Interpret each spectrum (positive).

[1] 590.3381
117.0910 48 C6H13O2+
131.0703 96 C6H11O3+
133.0497 146 C5H9O4+
133.0860 999 C6H13O3+
175.0965 45 C8H15O4+
177.1121 169 C8H17O4+
221.1022 61 C9H17O6+
590.3347 61 C25H52NO14+ (precursor)
Annotation: Likely formula C25H48O14 ([M+NH4]+, ion C25H52NO14+). Estimated probability 0.96. Elutes at 4.6 min.
Possible structures (probability): C=COCCOCCOCCOCCOCCOCCOCCOCCOCCOCCOCCOC(=O)O as [M+NH4]+ (in silico) 0.07 | NCCOCCOCCOCCOCCOCCOCCOCCOCCOCCOCCOCCOC(=O)O as [M+H]+ 0.06 | C=COC(=O)OCCOCCOCCOCCOCCOCCOCCOCCOCCOCCOCCO as [M+NH4]+ (in silico) 0.04 | none of these 0.83

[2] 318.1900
95.0856 239 C7H11+
97.0649 592 C6H9O+
99.0442 999 C5H7O2+
101.0599 235 C5H9O2+
102.0914 312
103.0945 163
109.0652 71 C7H9O+
109.1011 85 C8H13+
111.0448 65 C6H7O2+
111.0807 127 C7H11O+
113.0598 273 C6H9O2+
115.0755 312 C6H11O2+
123.0805 269 C8H11O+ loss of C7H17NO5
123.1169 46 C9H15+ loss of C6H13NO6
124.1205 89
125.0600 79 C7H9O2+ loss of C8H19NO4
137.0961 224 C9H13O+ loss of C6H15NO5
157.0860 394 C8H13O3+ loss of C7H15NO3
165.0909 83 C10H13O2+ loss of C5H15NO4
169.0858 73 C9H13O3+ loss of C6H15NO3
179.1061 75
255.1587 47 C14H23O4+ loss of CH5NO2
Annotation: Composition C15H28NO6+; not identified further. Estimated probability 0.99. Elutes at 4.8 min.

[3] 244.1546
99.0442 292 C5H7O2+ loss of C7H15NO2
104.0704 216 C4H10NO2+ loss of C8H12O2
111.0803 165 C7H11O+ loss of C5H11NO3
113.0598 183 C6H9O2+ loss of C6H13NO2
121.1011 452 C9H13+ loss of C3H9NO4
123.0805 393 C8H11O+ loss of C4H11NO3
123.1172 112 C9H15+ loss of C3H7NO4
124.1201 144
138.1278 145 C9H16N+ loss of C3H6O4
139.1115 122 C9H15O+ loss of C3H7NO3
139.1310 282
144.1019 999 C7H14NO2+ loss of C5H8O2
149.0959 338 C10H13O+ loss of C2H9NO3
167.1067 943 C10H15O2+ loss of C2H7NO2
169.0855 167 C9H13O3+ loss of C3H9NO
181.1220 311 C11H17O2+ loss of CH5NO2
184.1526 296
191.1070 163 C12H15O2+ loss of 2 H2O + NH3
209.1169 785 C12H17O3+ loss of H2O + NH3
212.1642 235
226.1804 185
227.1270 380 C12H19O4+ loss of NH3
Annotation: Composition C12H22NO4+; not identified further. Estimated probability 0.99. Elutes at 5.0 min.

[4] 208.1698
93.0699 101 C7H9+ loss of C6H13NO
95.0858 81 C7H11+ loss of C6H11NO
96.0810 70 C6H10N+ loss of C7H12O
98.0965 49 C6H12N+ loss of C7H10O
107.0857 123 C8H11+ loss of C5H11NO
110.0966 159 C7H12N+ loss of C6H10O
121.1010 85 C9H13+ loss of C4H9NO
124.1122 261 C8H14N+ loss of C5H8O
134.1046 79
138.1277 171 C9H16N+ loss of C4H6O
149.0596 77
149.0961 188 C10H13O+ loss of C3H9N
150.0992 103
162.1361 88
163.1479 73 C12H19+ loss of CH3NO
166.1294 51
180.1747 999 C12H22N+ loss of CO
190.0955 56
190.1204 88
190.1341 53
190.1586 169 C13H20N+ loss of H2O
208.1685 639 C13H22NO+ (precursor)
Annotation: Best ion formula, uncertain: C13H22NO+. Estimated probability 0.88. Elutes at 5.4 min.

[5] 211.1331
107.0856 88 C8H11+ loss of C4H8O3
109.0649 64 C7H9O+ loss of C5H10O2
109.1013 87 C8H13+ loss of C4H6O3
111.0807 58 C7H11O+ loss of C5H8O2
113.0599 53 C6H9O2+ loss of C6H10O
115.0754 69 C6H11O2+ loss of C6H8O
119.0856 85 C9H11+ loss of C3H8O3
123.0805 143 C8H11O+ loss of C4H8O2
123.1169 85 C9H15+ loss of C3H4O3
125.0961 56 C8H13O+ loss of C4H6O2
133.1014 64 C10H13+ loss of C2H6O3
135.0803 48 C9H11O+ loss of C3H8O2
137.0961 321 C9H13O+ loss of C3H6O2
147.1170 283 C11H15+ loss of CH2O2 + H2O
151.0757 72 C9H11O2+ loss of C3H8O
151.1118 999 C10H15O+ loss of C2H4O2
153.0912 163 C9H13O2+ loss of C3H6O
165.1275 239 C11H17O+ loss of CH2O2
169.1236 57
175.1117 164 C12H15O+ loss of 2 H2O
193.1223 560 C12H17O2+ loss of H2O
211.1327 848 C12H19O3+ (precursor)
Annotation: Likely formula C12H18O3 ([M+H]+, ion C12H19O3+). Estimated probability 0.84. Elutes at 5.4 min.

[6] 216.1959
93.0700 48 C7H9+ loss of C5H17NO2
95.0858 76 C7H11+ loss of C5H15NO2
97.0650 79 C6H9O+ loss of C6H17NO
97.1014 156 C7H13+ loss of C5H13NO2
107.0857 114 C8H11+ loss of C4H15NO2
109.1013 56 C8H13+ loss of C4H13NO2
111.0806 96 C7H11O+ loss of C5H15NO
114.0915 50 C6H12NO+ loss of C6H14O
115.0756 56 C6H11O2+ loss of C6H15N
121.1013 117 C9H13+ loss of C3H13NO2
123.1171 57 C9H15+ loss of C3H11NO2
125.0962 113
135.1170 64 C10H15+ loss of C2H11NO2
139.1118 65 C9H15O+ loss of C3H11NO
163.1482 999 C12H19+ loss of 2 H2O + NH3
181.1586 660 C12H21O+ loss of H2O + NH3
188.1152 81
198.1853 445 C12H24NO+ loss of H2O
199.1692 68 C12H23O2+ loss of NH3
216.1957 244 C12H26NO2+ (precursor)
Annotation: Level 3: related to the [M+H]+ ion of 3-hydroxylauric acid, CCCCCCCCCC(O)CC(=O)O, with +HN -O (-0.9840 Da). That gives C12H25NO2 ([M+H]+). Probably O replaced by NH (such as acid to amide); the site is not known. The formula is firmer than the structure. Elutes at 5.7 min.

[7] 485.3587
102.0915 130 C5H12NO+
128.1071 6 C7H14NO+
184.1694 127 C11H22NO+
302.1963 64 C15H28NO5+ loss of C11H21NO
385.2694 31 C20H37N2O5+ loss of C6H12O
485.3580 999 C26H49N2O6+ (precursor)
Annotation: Likely formula C26H48N2O6 ([M+H]+, ion C26H49N2O6+). Estimated probability 0.99. Elutes at 5.8 min.
Possible structures for C26H48N2O6 [M+H]+ (probability): CC1(C)CC(OC(=O)CCC(=O)OC2CC(C)(C)N(CCO)C(C)(C)C2)CC(C)(C)N1CCO 0.49 | CCON1C(C)(C)CC(OC(=O)CCC(=O)OC2CC(C)(C)N(OCC)C(C)(C)C2)CC1(C)C 0.05 | none of these 0.46

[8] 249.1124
121.0285 80 C7H5O2+ loss of C7H12O2
149.0598 999 C9H9O2+ loss of C5H8O2
175.0754 79 C11H11O2+ loss of C3H6O2
175.1117 67 C12H15O+ loss of C2H2O3
189.0911 221 C12H13O2+ loss of C2H4O2
203.1067 104 C13H15O2+ loss of CH2O2
221.1172 102 C13H17O3+ loss of CO
231.1017 52 C14H15O3+ loss of H2O
249.1122 206 C14H17O4+ (precursor)
Annotation: Composition C14H17O4+; not identified further. Estimated probability 1.00. Elutes at 5.9 min.

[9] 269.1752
95.0857 284 C7H11+ loss of C8H14O4
109.1013 449 C8H13+ loss of C7H12O4
113.0598 381 C6H9O2+ loss of C9H16O2
121.1014 234 C9H13+ loss of C6H12O4
123.0805 999 C8H11O+ loss of C7H14O3
123.1169 706 C9H15+ loss of C6H10O4
137.0961 602 C9H13O+ loss of C6H12O3
138.1277 349
139.0755 251 C8H11O2+ loss of C7H14O2
140.1069 353
141.1105 232
147.1171 225 C11H15+ loss of C4H10O4
153.0911 217 C9H13O2+ loss of C6H12O2
163.1478 207 C12H19+ loss of C3H6O4
165.1639 233 C12H21+ loss of C3H4O4
180.1018 353
205.1586 301 C14H21O+ loss of CH2O2 + H2O
209.1536 660 C13H21O2+ loss of C2H4O2
223.1691 617 C14H23O2+ loss of CH2O2
233.1533 862 C15H21O2+ loss of 2 H2O
251.1642 744 C15H23O3+ loss of H2O
254.1942 405
Annotation: Composition C15H25O4+; not identified further. Estimated probability 0.99. Elutes at 6.0 min.

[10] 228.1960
93.0700 102 C7H9+ loss of C6H17NO2
95.0856 999 C7H11+ loss of C6H15NO2
97.1013 264 C7H13+ loss of C6H13NO2
109.1013 787 C8H13+ loss of C5H13NO2
111.0806 127 C7H11O+ loss of C6H15NO
119.0856 171 C9H11+ loss of C4H15NO2
121.1011 77 C9H13+ loss of C4H13NO2
123.1168 147 C9H15+ loss of C4H11NO2
130.0863 204 C6H12NO2+ loss of C7H14
133.1012 223 C10H13+ loss of C3H13NO2
135.1168 78 C10H15+ loss of C3H11NO2
137.0961 111
140.1070 118 C8H14NO+ loss of C5H12O
147.1169 130 C11H15+ loss of C2H11NO2
149.1325 102 C11H17+ loss of C2H9NO2
151.1481 126 C11H19+ loss of C2H7NO2
165.1639 81 C12H21+ loss of CH5NO2
175.1480 796 C13H19+ loss of 2 H2O + NH3
193.1585 312 C13H21O+ loss of H2O + NH3
210.1852 916 C13H24NO+ loss of H2O
211.1692 150 C13H23O2+ loss of NH3
228.1959 475 C13H26NO2+ (precursor)
Annotation: Composition C13H26NO2+; not identified further. Class: Fatty Acyls. Estimated probability 1.00. Elutes at 6.3 min.

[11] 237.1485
115.0755 107 C6H11O2+ loss of C8H10O
116.9681 227
149.0598 538 C9H9O2+ loss of C5H12O
163.1482 116 C12H19+ loss of C2H2O3
195.0361 261
219.1380 999 C14H19O2+ loss of H2O
219.1756 82
237.1485 257 C14H21O3+ (precursor)
Annotation: Composition C14H21O3+; not identified further. Estimated probability 1.00. Elutes at 6.5 min.

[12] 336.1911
252.1344 999 C12H18N3O3+ loss of C5H8O
308.1971 59 C16H26N3O3+ loss of CO
318.1815 158 C17H24N3O3+ loss of H2O
336.1921 123 C17H26N3O4+ (precursor)
Annotation: Level 4: C17H25N3O4 | [M+H]+. Elutes at 6.5 min.

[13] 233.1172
111.0442 47 C6H7O2+ loss of C8H10O
135.0805 35 C9H11O+ loss of C5H6O2
149.0598 116 C9H9O2+ loss of C5H8O
159.0806 104 C11H11O+ loss of C3H6O2
173.0962 55 C12H13O+ loss of C2H4O2
187.0752 51 C12H11O2+ loss of C2H6O
187.1118 233 C13H15O+ loss of CH2O2
191.1067 36 C12H15O2+ loss of C2H2O
205.0860 42 C12H13O3+ loss of C2H4
205.1223 69 C13H17O2+ loss of CO
215.1066 779 C14H15O2+ loss of H2O
215.1450 33
233.1174 999 C14H17O3+ (precursor)
Annotation: Composition C14H17O3+; not identified further. Estimated probability 0.99. Elutes at 7.0 min.

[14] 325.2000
95.0855 497 C7H11+
97.0650 431 C6H9O+
107.0856 267 C8H11+
109.1013 580 C8H13+
111.0808 277 C7H11O+
113.0597 541 C6H9O2+
119.0856 235 C9H11+
121.1017 371 C9H13+
123.0806 905 C8H11O+
123.1169 496 C9H15+
127.0756 276 C7H11O2+ loss of C11H18O3
137.0960 753 C9H13O+ loss of C9H16O4
140.1434 489
163.1124 223 C11H15O+ loss of C7H14O4
221.1510 535
243.0904 327
247.1304 740
249.1445 255
279.1970 281 C17H27O3+ loss of CH2O2
282.1249 276
293.1713 859
325.1956 999
Annotation: Composition C18H29O5+; not identified further. Estimated probability 0.96. Elutes at 7.1 min.
Possible structures for C18H28O5 [M+H]+ (probability): Hymeglusin, CC(=CC(=O)O)C=C(C)CC(C)CCCCC1OC(=O)C1CO 0.15 | none of these 0.85

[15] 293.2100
109.1012 23 C8H13+ loss of C10H16O3
119.0856 19 C9H11+ loss of C9H18O3
121.1011 33 C9H13+ loss of C9H16O3
123.0805 368 C8H11O+ loss of C10H18O2
123.1164 18 C9H15+ loss of C9H14O3
137.0961 57 C9H13O+ loss of C9H16O2
139.1117 26 C9H15O+ loss of C9H14O2
149.0596 97 C9H9O2+ loss of C9H20O
151.1116 18 C10H15O+ loss of C8H14O2
155.1068 32 C9H15O2+ loss of C9H14O
165.1273 35 C11H17O+ loss of C7H12O2
179.1432 27 C12H19O+ loss of C6H10O2
217.1586 31 C15H21O+ loss of C3H8O2
233.1524 23 C15H21O2+ loss of C3H8O
233.1896 43 C16H25O+ loss of C2H4O2
235.1688 31 C15H23O2+ loss of C3H6O
239.1789 30 C18H23+ loss of 3 H2O
247.2054 25 C17H27O+ loss of CH2O2
257.1898 71 C18H25O+ loss of 2 H2O
275.1625 27
275.2004 205 C18H27O2+ loss of H2O
293.2101 999 C18H29O3+ (precursor)
Annotation: Composition C18H29O3+; not identified further. Estimated probability 0.99. Elutes at 7.6 min.

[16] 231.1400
95.0857 6 C7H11+ loss of C8H8O2
107.0857 8 C8H11+ loss of C7H8O2
109.0649 11 C7H9O+ loss of C8H10O
109.1013 21 C8H13+ loss of C7H6O2
121.1014 13 C9H13+ loss of C6H6O2
123.1170 15 C9H15+ loss of C6H4O2
135.0804 7 C9H11O+ loss of C6H8O
135.1171 9 C10H15+ loss of C5H4O2
149.0598 18 C9H9O2+ loss of C6H10
161.0961 17 C11H13O+ loss of C4H6O
161.1326 12 C12H17+ loss of C3H2O2
175.0754 8 C11H11O2+ loss of C4H8
175.1119 13 C12H15O+ loss of C3H4O
175.1480 17 C13H19+ loss of C2O2
189.0907 8 C12H13O2+ loss of C3H6
189.1273 17 C13H17O+ loss of C2H2O
189.1639 7
203.0704 10
203.1068 40 C13H15O2+ loss of C2H4
203.1429 15 C14H19O+ loss of CO
213.1274 11 C15H17O+ loss of H2O
231.1380 999 C15H19O2+ (precursor)
Annotation: Composition C15H19O2+; not identified further. Estimated probability 0.92. Elutes at 8.8 min.

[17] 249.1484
99.0442 50 C5H7O2+ loss of C10H14O
99.0806 63 C6H11O+ loss of C9H10O2
109.0650 79 C7H9O+ loss of C8H12O2
109.1013 51 C8H13+ loss of C7H8O3
127.0755 999 C7H11O2+ loss of C8H10O
135.0805 106 C9H11O+ loss of C6H10O2
149.0598 499 C9H9O2+ loss of C6H12O
149.0962 108 C10H13O+ loss of C5H8O2
161.0961 47 C11H13O+ loss of C4H8O2
175.1118 157 C12H15O+ loss of C3H6O2
189.0908 45 C12H13O2+ loss of C3H8O
189.1274 205 C13H17O+ loss of C2H4O2
189.1638 66
191.1067 81 C12H15O2+ loss of C3H6O
203.1434 83 C14H19O+ loss of CH2O2
203.1791 45
217.1223 141 C14H17O2+ loss of CH4O
221.1899 46
231.1381 310 C15H19O2+ loss of H2O
231.1744 105
231.2109 52
249.1486 830 C15H21O3+ (precursor)
Annotation: Composition C15H21O3+; not identified further. Estimated probability 1.00. Elutes at 8.8 min.

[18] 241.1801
93.0699 70 C7H9+ loss of C7H16O3
95.0856 65 C7H11+ loss of C7H14O3
97.0285 51
107.0856 129 C8H11+ loss of C6H14O3
109.1013 91 C8H13+ loss of C6H12O3
111.0440 55
111.0805 96 C7H11O+ loss of C7H14O2
121.1012 114 C9H13+ loss of C5H12O3
123.1169 50 C9H15+ loss of C5H10O3
125.0961 51 C8H13O+ loss of C6H12O2
135.1169 47 C10H15+ loss of C4H10O3
137.1325 51 C10H17+ loss of C4H8O3
139.0753 128 C8H11O2+ loss of C6H14O
151.1482 91
153.0910 142 C9H13O2+ loss of C5H12O
163.1481 96 C12H19+ loss of C2H6O3
167.1065 87 C10H15O2+ loss of C4H10O
177.1636 55
181.1594 60 C12H21O+ loss of C2H4O2
195.1740 47
223.1690 147 C14H23O2+ loss of H2O
241.1793 999 C14H25O3+ (precursor)
Annotation: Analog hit: 3-hydroxylauric acid | CCCCCCCCCC(O)CC(=O)O | [M+H-H2O]+ | delta +42.0106 | +C2H2O. Ion formula C14H25O3+. The scaffold is a hypothesis. Elutes at 9.0 min.

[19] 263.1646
95.0856 91 C7H11+ loss of C9H12O3
99.0805 388 C6H11O+ loss of C10H12O2
113.0961 999 C7H13O+ loss of C9H10O2
123.0804 113 C8H11O+ loss of C8H12O2
135.0804 150 C9H11O+ loss of C7H12O2
141.0910 691 C8H13O2+ loss of C8H10O
149.0597 329 C9H9O2+ loss of C7H14O
149.0961 67 C10H13O+ loss of C6H10O2
163.1117 72 C11H15O+ loss of C5H8O2
165.0909 536 C10H13O2+ loss of C6H10O
175.1118 77 C12H15O+ loss of C4H8O2
177.0908 496 C11H13O2+ loss of C5H10O
189.0913 66 C12H13O2+ loss of C4H10O
189.1274 84 C13H17O+ loss of C3H6O2
191.1065 488 C12H15O2+ loss of C4H8O
193.0493 203
205.1221 114 C13H17O2+ loss of C3H6O
217.1222 96 C14H17O2+ loss of C2H6O
217.1594 79 C15H21O+ loss of CH2O2
245.1169 85
245.1536 218 C16H21O2+ loss of H2O
263.1634 486 C16H23O3+ (precursor)
Annotation: Likely formula C16H22O3 ([M+H]+, ion C16H23O3+). Estimated probability 0.95. Elutes at 9.0 min.

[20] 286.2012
95.0857 320 C7H11+ loss of C8H17NO4
123.1173 317 C9H15+ loss of C6H13NO4
149.0591 470 C9H9O2+ loss of C6H19NO2
153.0912 893 C9H13O2+ loss of C6H15NO2
164.0780 285
167.1059 378 C10H15O2+ loss of C5H13NO2
170.1538 305 C10H20NO+ loss of C5H8O3
171.1297 266
186.1492 999 C10H20NO2+ loss of C5H8O2
228.1586 289 C12H22NO3+ loss of C3H6O
229.1212 548
250.1884 568
251.2036 475
269.1751 395 C15H25O4+ loss of NH3
Annotation: Composition C15H28NO4+; not identified further. Estimated probability 0.92. Elutes at 9.1 min.

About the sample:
Species: Homo sapiens
Instrument: LTQ Orbitrap Velos
Sample metadata: time: 12 h; material: primary human airway epithelial cells; method: lipidomics LC-MS/MS positive mode, HSS T3 column, LTQ Orbitrap Velos; treatment: mock infection
Dataset: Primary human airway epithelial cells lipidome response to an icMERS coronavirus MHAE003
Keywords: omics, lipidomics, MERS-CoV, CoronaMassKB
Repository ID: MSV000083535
